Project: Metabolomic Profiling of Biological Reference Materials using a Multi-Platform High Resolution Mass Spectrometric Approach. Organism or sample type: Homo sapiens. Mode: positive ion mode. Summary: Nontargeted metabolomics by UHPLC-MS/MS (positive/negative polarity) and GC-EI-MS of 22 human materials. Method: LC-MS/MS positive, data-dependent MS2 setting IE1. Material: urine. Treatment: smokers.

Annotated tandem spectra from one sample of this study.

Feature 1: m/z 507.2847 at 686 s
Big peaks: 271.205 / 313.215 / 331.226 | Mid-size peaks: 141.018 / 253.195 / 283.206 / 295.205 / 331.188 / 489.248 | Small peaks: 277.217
Unknown.

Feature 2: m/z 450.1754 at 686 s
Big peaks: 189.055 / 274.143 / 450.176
Peaks explained: 274.143 C16H20NO3+, 189.055 C11H9O3+. Likely formula C22H27NO9 ([M+H]+, ion C22H28NO9+). (p = 0.98).
Ranked candidates for C22H27NO9 [M+H]+: O=C(O)C1OC(Oc2cc(C=CC=CC(=O)N3CCCCC3)ccc2O)C(O)C(O)C1O (13%); O=C(O)C1OC(Oc2ccc(C=CC=CC(=O)N3CCCCC3)cc2O)C(O)C(O)C1O (in silico) (12%); not listed (75%)

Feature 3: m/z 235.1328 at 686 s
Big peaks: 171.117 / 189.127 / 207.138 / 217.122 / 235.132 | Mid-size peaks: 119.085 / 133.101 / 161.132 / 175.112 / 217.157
Peaks explained: 217.122 C14H17O2+, 189.127 C13H17O+, 171.117 C13H15+, 119.085 C9H11+. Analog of parthenolide (C=C1C(=O)OC2C1CCC(C)=CCCC1(C)OC21); mass difference -14.0157, -CH2. (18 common, 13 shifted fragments) Formula C14H18O3, [M+H]+. The scaffold is a hypothesis.

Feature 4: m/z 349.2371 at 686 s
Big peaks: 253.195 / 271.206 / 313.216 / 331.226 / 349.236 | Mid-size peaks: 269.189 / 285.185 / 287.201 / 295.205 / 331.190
Fragment formulas: 331.226 C21H31O3+, 271.206 C19H27O+. Ion formula C21H33O4+; adduct and structure open. (p = 1.00)

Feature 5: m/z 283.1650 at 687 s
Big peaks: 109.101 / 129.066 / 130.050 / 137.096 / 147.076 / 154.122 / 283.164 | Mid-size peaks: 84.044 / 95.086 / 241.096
Fragment formulas: 147.076 C5H11N2O3+, 137.096 C9H13O+, 130.050 C5H8NO3+. Ion formula C14H23N2O4+; adduct and structure open. (p = 0.99)
